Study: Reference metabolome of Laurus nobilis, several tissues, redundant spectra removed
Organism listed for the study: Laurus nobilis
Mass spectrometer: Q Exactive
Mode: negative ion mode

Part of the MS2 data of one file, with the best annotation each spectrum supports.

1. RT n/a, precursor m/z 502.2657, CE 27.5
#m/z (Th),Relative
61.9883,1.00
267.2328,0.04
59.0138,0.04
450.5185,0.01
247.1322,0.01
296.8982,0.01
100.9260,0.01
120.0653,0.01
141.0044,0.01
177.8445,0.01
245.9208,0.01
No annotation.

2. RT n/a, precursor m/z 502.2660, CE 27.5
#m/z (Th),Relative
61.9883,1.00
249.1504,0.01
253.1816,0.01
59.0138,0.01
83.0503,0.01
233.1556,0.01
Tentative composition C24H40NO10-. Confidence 0.75.

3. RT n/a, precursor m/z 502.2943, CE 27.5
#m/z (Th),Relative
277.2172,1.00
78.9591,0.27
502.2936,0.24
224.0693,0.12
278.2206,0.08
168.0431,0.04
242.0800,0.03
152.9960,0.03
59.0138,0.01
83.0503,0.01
C25H45NO7P-; most likely C25H46NO7P as [M-H]-. No structure assigned. Confidence 0.99.
Possible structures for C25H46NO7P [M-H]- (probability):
0.43 CCC=CCC=CCC=CCCCCCCCC(=O)OCC(O)COP(=O)(O)OCCN(C)C
0.57 other

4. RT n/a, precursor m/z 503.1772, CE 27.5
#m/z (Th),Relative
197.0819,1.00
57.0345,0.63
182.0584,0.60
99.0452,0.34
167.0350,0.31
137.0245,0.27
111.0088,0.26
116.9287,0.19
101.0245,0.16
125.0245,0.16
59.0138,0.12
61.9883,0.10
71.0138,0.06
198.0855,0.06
Ion formula C22H31O13-; adduct and structure open. Confidence 1.00.

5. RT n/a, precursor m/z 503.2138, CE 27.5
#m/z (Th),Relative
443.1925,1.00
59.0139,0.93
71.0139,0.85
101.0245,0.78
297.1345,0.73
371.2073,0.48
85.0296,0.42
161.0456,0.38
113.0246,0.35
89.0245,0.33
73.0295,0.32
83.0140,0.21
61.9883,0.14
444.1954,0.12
Ion formula C23H35O12-; adduct and structure open. Confidence 0.98.

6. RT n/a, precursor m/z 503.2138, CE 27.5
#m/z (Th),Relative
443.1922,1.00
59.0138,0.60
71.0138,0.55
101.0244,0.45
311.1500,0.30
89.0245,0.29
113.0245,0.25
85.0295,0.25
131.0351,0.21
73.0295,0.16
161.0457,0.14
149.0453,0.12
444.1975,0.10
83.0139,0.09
Fragment formulas: 443.1922 C21H31O10-, 101.0244 C4H5O3-, 71.0138 C3H3O2-, 59.0138 C2H3O2-. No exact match. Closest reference: a known compound, CC1(C)C2CC=C(COC3OC(COC4OCC(O)(CO)C4O)C(O)C(O)C3O)C1C2 ([M+CH3COO]- 505.2291), shifted by -2.0157 (-H2). That gives C21H32O10 ([M+CH3COO]-). The scaffold is a hypothesis.

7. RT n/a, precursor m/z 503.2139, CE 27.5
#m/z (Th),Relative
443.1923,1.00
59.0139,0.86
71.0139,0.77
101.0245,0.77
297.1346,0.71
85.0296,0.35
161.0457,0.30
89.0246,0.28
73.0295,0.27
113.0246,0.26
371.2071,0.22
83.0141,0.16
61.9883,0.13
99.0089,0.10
Assigned ions: 443.1923 C21H31O10-, 297.1346 C15H21O6-, 101.0245 C4H5O3-, 85.0296 C4H5O2-, 71.0139 C3H3O2-, 59.0139 C2H3O2-. Ion formula C23H35O12-; adduct and structure open. Confidence 0.98.

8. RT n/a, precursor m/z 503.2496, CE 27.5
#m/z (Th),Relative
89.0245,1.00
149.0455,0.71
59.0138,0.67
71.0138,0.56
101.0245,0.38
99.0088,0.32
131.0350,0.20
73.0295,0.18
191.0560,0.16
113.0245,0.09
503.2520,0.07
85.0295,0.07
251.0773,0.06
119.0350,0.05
C24H39O11-; most likely C24H40O11 as [M-H]-. No structure assigned. Confidence 0.96.

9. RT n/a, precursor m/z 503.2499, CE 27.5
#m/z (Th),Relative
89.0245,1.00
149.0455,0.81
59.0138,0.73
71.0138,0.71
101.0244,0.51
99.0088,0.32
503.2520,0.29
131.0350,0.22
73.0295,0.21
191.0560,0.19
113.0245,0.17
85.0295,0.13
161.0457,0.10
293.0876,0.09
Ion formula C24H39O11-; adduct and structure open. Confidence 1.00.

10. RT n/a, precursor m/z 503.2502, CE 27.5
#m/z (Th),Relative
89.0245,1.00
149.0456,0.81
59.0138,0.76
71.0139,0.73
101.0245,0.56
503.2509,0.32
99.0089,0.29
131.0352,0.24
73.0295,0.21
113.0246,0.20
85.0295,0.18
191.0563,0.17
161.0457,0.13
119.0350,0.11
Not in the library, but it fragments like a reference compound (CC1(C)C2CC=C(COC3OC(COC4OCC(O)(CO)C4O)C(O)C(O)C3O)C1C2) offset by +58.0419 = +C3H6O. Ion C24H39O11-, neutral C24H40O11. The formula is firmer than the structure.

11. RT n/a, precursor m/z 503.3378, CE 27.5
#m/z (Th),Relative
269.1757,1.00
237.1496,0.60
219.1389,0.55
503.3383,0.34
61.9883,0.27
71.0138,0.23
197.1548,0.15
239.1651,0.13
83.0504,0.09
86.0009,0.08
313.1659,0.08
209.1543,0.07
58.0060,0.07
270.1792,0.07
Ion formula C30H47O6-; adduct and structure open. Confidence 0.94.

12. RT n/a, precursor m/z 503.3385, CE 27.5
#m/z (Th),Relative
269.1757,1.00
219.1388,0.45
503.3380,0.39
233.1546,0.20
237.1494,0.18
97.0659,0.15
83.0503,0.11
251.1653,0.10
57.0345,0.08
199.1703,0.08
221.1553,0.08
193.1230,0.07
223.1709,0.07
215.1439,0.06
Fragments: 269.1757 C15H25O4-, 219.1388 C14H19O2-. Ion formula C30H47O6-; adduct and structure open. Confidence 0.94.

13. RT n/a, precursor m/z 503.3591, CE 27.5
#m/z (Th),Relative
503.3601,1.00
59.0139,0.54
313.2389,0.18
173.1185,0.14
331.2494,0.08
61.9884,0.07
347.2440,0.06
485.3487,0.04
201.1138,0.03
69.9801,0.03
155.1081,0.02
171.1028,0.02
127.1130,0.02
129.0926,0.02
Assigned ions: 313.2389 C18H33O4-, 173.1185 C9H17O3-, 59.0139 C2H3O2-. Ion formula C27H51O8-; adduct and structure open. Confidence 0.96.

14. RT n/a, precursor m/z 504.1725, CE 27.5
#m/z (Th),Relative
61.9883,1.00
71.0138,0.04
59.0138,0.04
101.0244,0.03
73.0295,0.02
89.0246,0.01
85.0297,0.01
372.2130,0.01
Formula only (level 4): ion C21H30NO13-; adduct uncertain.

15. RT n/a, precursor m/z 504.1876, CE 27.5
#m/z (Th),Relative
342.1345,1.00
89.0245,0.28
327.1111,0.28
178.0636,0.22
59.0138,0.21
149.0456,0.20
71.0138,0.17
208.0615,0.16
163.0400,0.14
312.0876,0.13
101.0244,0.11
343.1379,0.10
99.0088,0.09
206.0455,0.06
Fragment formulas: 342.1345 C19H20NO5-, 89.0245 C3H5O3-. C25H30NO10-; most likely C25H31NO10 as [M-H]-. No structure assigned. Confidence 0.98.
Possible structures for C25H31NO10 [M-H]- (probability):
0.18 COc1cc(C=CC(=O)NCCc2ccc(OC3OC(CO)C(O)C(O)C3O)cc2)cc(OC)c1O (in silico)
0.82 other

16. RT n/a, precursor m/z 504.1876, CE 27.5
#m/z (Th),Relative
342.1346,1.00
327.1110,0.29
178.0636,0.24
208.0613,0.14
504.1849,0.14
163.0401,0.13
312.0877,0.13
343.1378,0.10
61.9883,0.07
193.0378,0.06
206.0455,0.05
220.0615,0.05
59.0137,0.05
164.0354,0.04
Main product ions: 342.1346 C19H20NO5-, 208.0613 C10H10NO4-. C25H30NO10-; most likely C25H31NO10 as [M-H]-. No structure assigned. Class: Organooxygen compounds. Confidence 1.00.
Possible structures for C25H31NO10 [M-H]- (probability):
0.18 COc1cc(C=CC(=O)NCCc2ccc(OC3OC(CO)C(O)C(O)C3O)cc2)cc(OC)c1O (in silico)
0.82 other

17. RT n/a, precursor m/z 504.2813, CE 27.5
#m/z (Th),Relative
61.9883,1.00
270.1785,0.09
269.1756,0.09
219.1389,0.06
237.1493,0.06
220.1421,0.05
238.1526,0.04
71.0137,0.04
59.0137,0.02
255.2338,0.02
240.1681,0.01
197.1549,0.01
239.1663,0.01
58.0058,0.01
Not annotated.

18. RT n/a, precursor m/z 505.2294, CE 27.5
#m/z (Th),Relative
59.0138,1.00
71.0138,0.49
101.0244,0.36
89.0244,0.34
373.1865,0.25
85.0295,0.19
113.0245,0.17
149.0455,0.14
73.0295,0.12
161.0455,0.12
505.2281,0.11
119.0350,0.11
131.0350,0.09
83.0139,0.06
Main product ions: 101.0244 C4H5O3-, 71.0138 C3H3O2-, 59.0138 C2H3O2-. Ion formula C23H37O12-; adduct and structure open. Confidence 1.00.
Possible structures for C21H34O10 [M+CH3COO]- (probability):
0.10 CC1(C)C2C=C(COC3OC(COC4OCC(O)(CO)C4O)C(O)C(O)C3O)CC1C2
0.90 other

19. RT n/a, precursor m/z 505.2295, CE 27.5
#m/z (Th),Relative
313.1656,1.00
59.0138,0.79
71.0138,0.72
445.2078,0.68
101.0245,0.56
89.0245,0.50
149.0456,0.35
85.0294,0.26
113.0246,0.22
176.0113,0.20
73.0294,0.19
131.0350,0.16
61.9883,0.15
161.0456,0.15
Ion formula C23H37O12-; adduct and structure open. Confidence 1.00.

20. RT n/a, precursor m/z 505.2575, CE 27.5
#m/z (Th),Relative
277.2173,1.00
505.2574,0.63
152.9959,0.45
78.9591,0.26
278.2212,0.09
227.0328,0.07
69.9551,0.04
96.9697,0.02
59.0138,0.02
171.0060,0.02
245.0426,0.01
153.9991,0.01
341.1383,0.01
Level 3: LPG 18:3 | C24H43O9P | [M-H]-.

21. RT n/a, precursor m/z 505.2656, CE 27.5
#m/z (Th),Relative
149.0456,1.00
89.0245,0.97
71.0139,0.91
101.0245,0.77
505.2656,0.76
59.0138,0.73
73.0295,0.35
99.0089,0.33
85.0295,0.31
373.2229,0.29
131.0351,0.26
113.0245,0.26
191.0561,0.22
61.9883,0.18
Ion formula C24H41O11-; adduct and structure open. Confidence 1.00.

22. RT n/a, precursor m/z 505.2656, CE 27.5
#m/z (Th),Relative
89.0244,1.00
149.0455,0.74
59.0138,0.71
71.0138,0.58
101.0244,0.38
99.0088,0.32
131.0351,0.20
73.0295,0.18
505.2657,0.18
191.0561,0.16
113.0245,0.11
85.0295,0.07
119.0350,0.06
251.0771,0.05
C24H41O11-; most likely C24H42O11 as [M-H]-. No structure assigned. Confidence 0.95.

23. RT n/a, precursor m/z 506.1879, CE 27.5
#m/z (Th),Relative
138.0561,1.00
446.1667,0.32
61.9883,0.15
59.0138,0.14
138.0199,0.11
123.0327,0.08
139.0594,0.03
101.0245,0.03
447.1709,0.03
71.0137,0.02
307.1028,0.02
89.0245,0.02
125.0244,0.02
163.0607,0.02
Main product ions: 446.1667 C19H28NO11-, 138.0561 C7H8NO2-, 138.0199 C6H4NO3-, 59.0138 C2H3O2-. Ion formula C21H32NO13-; adduct and structure open. Confidence 0.99.

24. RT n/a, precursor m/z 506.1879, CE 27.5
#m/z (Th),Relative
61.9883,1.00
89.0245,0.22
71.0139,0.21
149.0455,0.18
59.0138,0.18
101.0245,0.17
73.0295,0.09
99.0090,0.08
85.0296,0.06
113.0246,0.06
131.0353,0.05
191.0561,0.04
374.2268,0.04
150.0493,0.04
Formula only (level 4): ion C21H32NO13-; adduct uncertain.

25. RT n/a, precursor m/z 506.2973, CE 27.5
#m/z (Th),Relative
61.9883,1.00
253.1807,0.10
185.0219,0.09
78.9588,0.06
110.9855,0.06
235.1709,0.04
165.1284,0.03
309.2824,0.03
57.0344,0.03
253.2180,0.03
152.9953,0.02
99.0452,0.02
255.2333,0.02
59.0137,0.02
Unknown.

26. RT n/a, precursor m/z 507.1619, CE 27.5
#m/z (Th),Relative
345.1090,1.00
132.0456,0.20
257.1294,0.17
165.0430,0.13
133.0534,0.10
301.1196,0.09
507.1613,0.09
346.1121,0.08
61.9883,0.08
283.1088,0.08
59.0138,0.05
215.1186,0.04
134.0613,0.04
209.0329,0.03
C23H27N2O11-; most likely C23H28N2O11 as [M-H]-. No structure assigned. Confidence 0.95.

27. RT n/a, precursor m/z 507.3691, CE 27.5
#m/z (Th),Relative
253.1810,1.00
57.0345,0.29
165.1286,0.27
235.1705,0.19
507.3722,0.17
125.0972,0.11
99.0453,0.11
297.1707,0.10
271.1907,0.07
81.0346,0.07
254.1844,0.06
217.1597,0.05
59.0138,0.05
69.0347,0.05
Assigned ions: 253.1810 C15H25O3-, 235.1705 C15H23O2-, 165.1286 C11H17O-, 125.0972 C8H13O-, 99.0453 C5H7O2-, 57.0345 C3H5O-. Ion formula C30H51O6-; adduct and structure open. Confidence 0.98.

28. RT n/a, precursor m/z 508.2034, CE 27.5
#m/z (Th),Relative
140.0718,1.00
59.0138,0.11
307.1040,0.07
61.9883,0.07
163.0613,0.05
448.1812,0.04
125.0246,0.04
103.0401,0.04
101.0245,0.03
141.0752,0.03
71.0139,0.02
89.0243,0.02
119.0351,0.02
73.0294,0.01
Ion formula C21H34NO13-; adduct and structure open. Confidence 0.94.

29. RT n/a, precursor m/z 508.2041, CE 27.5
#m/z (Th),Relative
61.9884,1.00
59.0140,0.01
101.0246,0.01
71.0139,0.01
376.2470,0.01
Precursor ion composition C21H34NO13-; no structure assigned.

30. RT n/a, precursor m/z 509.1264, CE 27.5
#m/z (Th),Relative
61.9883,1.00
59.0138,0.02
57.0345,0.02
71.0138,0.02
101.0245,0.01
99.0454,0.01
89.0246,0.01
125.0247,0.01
Precursor ion composition C18H25N2O15-; no structure assigned.
